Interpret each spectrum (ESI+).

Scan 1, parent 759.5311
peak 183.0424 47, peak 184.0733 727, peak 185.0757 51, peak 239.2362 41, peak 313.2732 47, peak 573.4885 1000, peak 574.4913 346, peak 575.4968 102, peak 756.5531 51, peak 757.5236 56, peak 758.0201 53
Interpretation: Unknown. It comes off at 596 s.

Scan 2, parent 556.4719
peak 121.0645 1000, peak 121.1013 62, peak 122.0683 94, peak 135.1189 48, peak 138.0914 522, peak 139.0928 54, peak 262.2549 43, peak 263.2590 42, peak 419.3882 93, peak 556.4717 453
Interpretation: Ion formula C36H62NO3+; adduct and structure open. Confidence 0.99. It comes off at 598 s.
Assigned peaks: 121.0645 = C8H9O+; 121.1013 = C9H13+; 138.0914 = C8H12NO+; 419.3882 = C28H51O2+ (C8H11NO lost); 556.4717 = precursor

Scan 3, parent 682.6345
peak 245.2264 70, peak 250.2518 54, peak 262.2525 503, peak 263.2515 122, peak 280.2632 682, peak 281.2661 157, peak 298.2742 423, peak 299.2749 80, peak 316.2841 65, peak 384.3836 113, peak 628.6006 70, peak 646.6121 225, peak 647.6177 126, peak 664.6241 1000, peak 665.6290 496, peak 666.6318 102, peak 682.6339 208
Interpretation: C42H84NO5+; most likely C42H83NO5 as [M+H]+. No structure assigned. Confidence 0.99. It comes off at 606 s.
Assigned peaks: 245.2264 = C18H29+; 250.2518 = C17H32N+; 262.2525 = C18H32N+; 280.2632 = C18H34NO+; 298.2742 = C18H36NO2+; 316.2841 = C18H38NO3+; 384.3836 = C24H50NO2+; 628.6006 = C42H78NO2+ (3 H2O lost); 646.6121 = C42H80NO3+ (2 H2O lost); 664.6241 = C42H82NO4+ (H2O lost); 682.6339 = precursor

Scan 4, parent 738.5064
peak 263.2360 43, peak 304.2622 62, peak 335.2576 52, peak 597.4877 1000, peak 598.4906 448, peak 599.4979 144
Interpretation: Level 3: PE 36:5 | C41H72NO8P | [M+H]+. It comes off at 608 s.
Assigned peaks: 263.2360 = C18H31O+; 304.2622 = C20H34NO+; 335.2576 = C21H35O3+; 597.4877 = C39H65O4+ (C2H8NO4P lost)

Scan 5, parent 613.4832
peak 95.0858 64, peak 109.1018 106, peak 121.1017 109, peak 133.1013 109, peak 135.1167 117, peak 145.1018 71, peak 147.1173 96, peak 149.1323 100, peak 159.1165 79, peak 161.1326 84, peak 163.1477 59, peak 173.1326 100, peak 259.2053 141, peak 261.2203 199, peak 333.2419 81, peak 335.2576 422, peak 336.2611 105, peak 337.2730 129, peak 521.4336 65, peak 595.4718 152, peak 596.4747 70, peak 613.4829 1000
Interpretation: C39H65O5+; most likely C39H64O5 as [M+H]+. No structure assigned. Confidence 0.95. It comes off at 610 s.
Assigned peaks: 95.0858 = C7H11+; 109.1018 = C8H13+; 121.1017 = C9H13+; 133.1013 = C10H13+; 135.1167 = C10H15+; 145.1018 = C11H13+; 147.1173 = C11H15+; 149.1323 = C11H17+; 159.1165 = C12H15+; 161.1326 = C12H17+; 163.1477 = C12H19+; 173.1326 = C13H17+; 259.2053 = C18H27O+; 261.2203 = C18H29O+; 333.2419 = C21H33O3+; 335.2576 = C21H35O3+; 337.2730 = C21H37O3+; 521.4336 = C36H57O2+ (C3H8O3 lost); 595.4718 = C39H63O4+ (H2O lost); 613.4829 = precursor

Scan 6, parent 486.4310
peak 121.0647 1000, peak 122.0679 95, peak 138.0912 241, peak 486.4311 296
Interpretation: Ion formula C32H56NO2+; adduct and structure open. Likely class: Phenols. Confidence 1.00. It comes off at 619 s.
Assigned peaks: 121.0647 = C8H9O+; 138.0912 = C8H12NO+; 486.4311 = precursor

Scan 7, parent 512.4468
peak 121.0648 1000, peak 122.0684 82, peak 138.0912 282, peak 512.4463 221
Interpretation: Ion formula C34H58NO2+; adduct and structure open. Confidence 0.99. It comes off at 623 s.
Assigned peaks: 121.0648 = C8H9O+; 138.0912 = C8H12NO+; 512.4463 = precursor

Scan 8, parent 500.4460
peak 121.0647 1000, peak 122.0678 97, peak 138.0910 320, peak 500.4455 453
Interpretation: Ion formula C33H58NO2+; adduct and structure open. Likely class: Phenols. Confidence 1.00. It comes off at 634 s.
Assigned peaks: 121.0647 = C8H9O+; 138.0910 = C8H12NO+; 500.4455 = precursor

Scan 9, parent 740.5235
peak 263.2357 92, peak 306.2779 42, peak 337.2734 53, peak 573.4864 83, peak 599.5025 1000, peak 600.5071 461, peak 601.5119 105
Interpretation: Lipid: PE 36:4 (C41H74NO8P, [M+H]+). It comes off at 645 s.
Assigned peaks: 306.2779 = C20H36NO+; 337.2734 = C21H37O3+; 573.4864 = C37H65O4+ (C4H10NO4P lost); 599.5025 = C39H67O4+ (C2H8NO4P lost)

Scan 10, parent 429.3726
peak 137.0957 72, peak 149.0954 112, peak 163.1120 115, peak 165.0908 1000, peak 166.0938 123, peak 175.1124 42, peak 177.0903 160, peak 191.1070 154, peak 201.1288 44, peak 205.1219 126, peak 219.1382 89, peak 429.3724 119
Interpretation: Ion formula C29H49O2+; adduct and structure open. Likely class: Prenol lipids. Confidence 0.98. It comes off at 646 s.
Assigned peaks: 137.0957 = C9H13O+; 149.0954 = C10H13O+; 163.1120 = C11H15O+; 165.0908 = C10H13O2+; 175.1124 = C12H15O+; 177.0903 = C11H13O2+; 191.1070 = C12H15O2+; 205.1219 = C13H17O2+; 219.1382 = C14H19O2+; 429.3724 = precursor
Ranked candidates for C29H48O2 [M+H]+: Cc1c(C)c2c(c(C)c1O)CCC(C)(C=CCC(C)CCCC(C)CCCC(C)C)O2: 26%; not listed: 74%

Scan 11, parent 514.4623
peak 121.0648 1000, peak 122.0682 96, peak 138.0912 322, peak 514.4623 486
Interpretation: FA 26:1 amide of tyramine, C34H59NO2, [M+H]+ (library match). It comes off at 648 s.
Assigned peaks: 121.0648 = C8H9O+; 138.0912 = C8H12NO+; 514.4623 = precursor

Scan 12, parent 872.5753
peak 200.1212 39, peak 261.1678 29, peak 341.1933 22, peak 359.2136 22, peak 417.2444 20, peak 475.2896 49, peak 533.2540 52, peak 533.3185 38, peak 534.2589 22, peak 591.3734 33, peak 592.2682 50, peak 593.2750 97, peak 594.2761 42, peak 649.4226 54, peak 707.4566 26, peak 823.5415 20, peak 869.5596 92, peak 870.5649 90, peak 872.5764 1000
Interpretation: No annotation. It comes off at 660 s.

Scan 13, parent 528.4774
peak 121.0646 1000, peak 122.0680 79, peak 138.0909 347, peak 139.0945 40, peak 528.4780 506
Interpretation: Ion formula C35H62NO2+; adduct and structure open. Likely class: Phenols. Confidence 1.00. It comes off at 664 s.
Assigned peaks: 121.0646 = C8H9O+; 138.0909 = C8H12NO+; 528.4780 = precursor

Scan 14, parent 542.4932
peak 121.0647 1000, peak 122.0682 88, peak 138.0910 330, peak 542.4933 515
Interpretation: Ion formula C36H64NO2+; adduct and structure open. Likely class: Phenols. Confidence 1.00. It comes off at 682 s.
Assigned peaks: 121.0647 = C8H9O+; 138.0910 = C8H12NO+; 542.4933 = precursor

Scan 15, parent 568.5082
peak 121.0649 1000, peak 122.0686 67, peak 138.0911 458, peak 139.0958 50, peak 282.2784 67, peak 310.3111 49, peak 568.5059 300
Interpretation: C38H66NO2+; most likely C38H65NO2 as [M+H]+. No structure assigned. Confidence 0.86. It comes off at 686 s.
Assigned peaks: 121.0649 = C8H9O+; 138.0911 = C8H12NO+; 282.2784 = C18H36NO+; 310.3111 = C20H40NO+; 568.5059 = precursor

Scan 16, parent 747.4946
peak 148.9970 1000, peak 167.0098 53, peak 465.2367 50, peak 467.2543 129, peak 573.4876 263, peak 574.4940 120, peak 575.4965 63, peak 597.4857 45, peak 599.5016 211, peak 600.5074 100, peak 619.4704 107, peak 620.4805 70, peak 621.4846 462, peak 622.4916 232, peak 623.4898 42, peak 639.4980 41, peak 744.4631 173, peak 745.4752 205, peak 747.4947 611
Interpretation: C41H73NaO8P+; most likely C41H73O8P as [M+Na]+. No structure assigned. Confidence 0.94. It comes off at 691 s.
Assigned peaks: 148.9970 = C2H7NaO4P+; 465.2367 = C23H39NaO6P+; 573.4876 = C37H65O4+ (C4H8NaO4P lost); 747.4947 = precursor
Ranked candidates for C41H73O8P [M+Na]+: CCCCCC=CCC=CCCCCCCCC(=O)OCC(COP(=O)(O)OCC)OC(=O)CCCCCCCC=CCC=CCCCCC: 30%; CCCC=CCC=CCCCCCCCC(=O)OCC(COP(=O)(O)OCC)OC(=O)CCCCCCCCCC=CCC=CCCCCC: 7%; CCCCC=CCC=CCCCCCCCC(=O)OCC(COP(=O)(O)OCC)OC(=O)CCCCCCCC=CCC=CCCCCCC: 3%; not listed: 60%

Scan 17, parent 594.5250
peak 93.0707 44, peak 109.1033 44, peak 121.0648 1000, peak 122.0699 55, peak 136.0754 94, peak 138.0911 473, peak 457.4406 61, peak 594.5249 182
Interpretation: C40H68NO2+; most likely C40H67NO2 as [M+H]+. No structure assigned. Likely class: Phenols. Confidence 0.92. It comes off at 693 s.
Assigned peaks: 93.0707 = C7H9+; 121.0648 = C8H9O+; 136.0754 = C8H10NO+; 138.0911 = C8H12NO+; 457.4406 = C32H57O+ (C8H11NO lost); 594.5249 = precursor

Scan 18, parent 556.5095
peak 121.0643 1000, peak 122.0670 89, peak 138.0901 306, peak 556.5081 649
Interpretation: [M+H]+ of FA 29:1 amide of tyramine, C37H65NO2; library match, given at the level the spectrum supports. It comes off at 703 s.
Assigned peaks: 121.0643 = C8H9O+; 556.5081 = precursor

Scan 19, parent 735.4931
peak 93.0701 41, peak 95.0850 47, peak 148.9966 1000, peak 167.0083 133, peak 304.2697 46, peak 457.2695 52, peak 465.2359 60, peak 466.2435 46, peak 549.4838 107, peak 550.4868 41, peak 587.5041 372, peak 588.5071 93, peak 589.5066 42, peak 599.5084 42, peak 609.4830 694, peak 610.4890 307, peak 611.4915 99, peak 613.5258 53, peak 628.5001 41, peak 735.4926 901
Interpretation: C40H73NaO8P+; most likely C40H73O8P as [M+Na]+. No structure assigned. Likely class: Glycerophospholipids. Confidence 0.97. It comes off at 703 s.
Assigned peaks: 93.0701 = C7H9+; 95.0850 = C7H11+; 148.9966 = C2H7NaO4P+; 167.0083 = C2H9NaO5P+; 465.2359 = C23H39NaO6P+; 549.4838 = C33H66NaO4+ (C7H7O4P lost); 587.5041 = C38H67O4+ (C2H6NaO4P lost); 735.4926 = precursor
Ranked candidates for C40H73O8P [M+Na]+: CCC=CCC=CCC=CCCCCCCCC(=O)OC(COC(=O)CCCCCCCCCCCCCCCC)COP(=O)(O)OCC: 30%; CCC=CCC=CCC=CCCCCCCCCCC(=O)OC(COC(=O)CCCCCCCCCCCCCC)COP(=O)(O)OCC: 4%; CCC=CCC=CCC=CCCCCCCCC(=O)OCC(COP(=O)(O)OCC)OC(=O)CCCCCCCCCCCCCCCC (in silico): 3%; not listed: 63%

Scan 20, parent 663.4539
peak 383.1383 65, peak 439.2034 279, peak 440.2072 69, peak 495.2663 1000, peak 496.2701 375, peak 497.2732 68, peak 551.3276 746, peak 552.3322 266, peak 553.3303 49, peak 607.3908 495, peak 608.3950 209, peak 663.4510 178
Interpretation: [M+H]+ of Tris(2,4-di-tert-butylphenyl)phosphate (C42H63O4P); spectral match. CC(C)(C)c1ccc(OP(=O)(Oc2ccc(C(C)(C)C)cc2C(C)(C)C)Oc2ccc(C(C)(C)C)cc2C(C)(C)C)c(C(C)(C)C)c1. It comes off at 710 s.
Assigned peaks: 439.2034 = C26H32O4P+; 495.2663 = C30H40O4P+ (C12H24 lost); 551.3276 = C34H48O4P+ (C8H16 lost); 607.3908 = C38H56O4P+ (C4H8 lost); 663.4510 = precursor

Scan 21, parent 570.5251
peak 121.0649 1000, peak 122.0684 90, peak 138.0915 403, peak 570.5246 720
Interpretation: Ion formula C38H68NO2+; adduct and structure open. Likely class: Phenols. Confidence 1.00. It comes off at 722 s.
Assigned peaks: 121.0649 = C8H9O+; 138.0915 = C8H12NO+; 570.5246 = precursor

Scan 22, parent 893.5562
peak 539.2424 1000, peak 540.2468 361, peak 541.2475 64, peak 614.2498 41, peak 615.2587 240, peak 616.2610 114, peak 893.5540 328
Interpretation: No annotation. It comes off at 735 s.

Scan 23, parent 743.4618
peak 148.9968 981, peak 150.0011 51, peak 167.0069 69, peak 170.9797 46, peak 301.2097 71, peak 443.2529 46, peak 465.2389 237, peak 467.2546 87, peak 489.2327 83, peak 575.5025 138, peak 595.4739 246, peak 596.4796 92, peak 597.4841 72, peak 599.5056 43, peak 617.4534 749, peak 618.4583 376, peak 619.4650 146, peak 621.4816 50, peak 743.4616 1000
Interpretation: C41H69NaO8P+; most likely C41H69O8P as [M+Na]+. No structure assigned. Confidence 0.95. It comes off at 742 s.
Assigned peaks: 148.9968 = C2H7NaO4P+; 167.0069 = C2H9NaO5P+; 443.2529 = C21H41NaO6P+; 595.4739 = C39H63O4+ (C2H6NaO4P lost); 597.4841 = C37H66NaO4+ (C4H3O4P lost); 743.4616 = precursor
Ranked candidates for C41H69O8P [M+Na]+: CCC=CCC=CCC=CCCCCCCCC(=O)OCC(COP(=O)(O)OCC)OC(=O)CCCCCCCC=CCC=CCC=CCC: 51%; CCC=CCC=CCC=CCCCCCCCCCC(=O)OC(COC(=O)CCCCCC=CCC=CCC=CCC)COP(=O)(O)OCC: 11%; not listed: 38%

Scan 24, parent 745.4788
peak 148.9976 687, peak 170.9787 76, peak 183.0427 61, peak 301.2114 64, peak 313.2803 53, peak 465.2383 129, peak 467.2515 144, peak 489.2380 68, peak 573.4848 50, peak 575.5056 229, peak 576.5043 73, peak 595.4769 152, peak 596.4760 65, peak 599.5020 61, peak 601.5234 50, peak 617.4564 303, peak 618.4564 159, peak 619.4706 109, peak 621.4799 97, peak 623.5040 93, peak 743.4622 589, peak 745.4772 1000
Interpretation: Unknown. It comes off at 773 s.

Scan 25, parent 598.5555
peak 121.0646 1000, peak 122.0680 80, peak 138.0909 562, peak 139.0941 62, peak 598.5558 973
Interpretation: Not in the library, but it fragments like FA 30:1 amide of tyramine offset by +28.0313 = +C2H4. Likely C40H71NO2, observed as [M+H]+. Most simply C2H4 more (chain two carbons longer, or two methyls), position undetermined. It comes off at 775 s.
Assigned peaks: 121.0646 = C8H9O+; 138.0909 = C8H12NO+; 598.5558 = precursor

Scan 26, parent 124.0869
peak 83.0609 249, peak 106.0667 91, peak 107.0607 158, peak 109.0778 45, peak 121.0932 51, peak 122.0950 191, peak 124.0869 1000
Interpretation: Ion formula C6H10N3+; adduct and structure open. Confidence 1.00. It comes off at 789 s.
Assigned peaks: 83.0609 = C4H7N2+ (C2H3N lost); 107.0607 = C6H7N2+ (NH3 lost); 124.0869 = precursor

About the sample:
Source given for the study: food metagenome
Mass spectrometer: maXis
Preparation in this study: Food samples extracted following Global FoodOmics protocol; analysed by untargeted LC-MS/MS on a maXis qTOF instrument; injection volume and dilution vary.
Material: ground cherry
Method: dilution 1x
Dataset: GFOP - subsets - Qemistree
Repository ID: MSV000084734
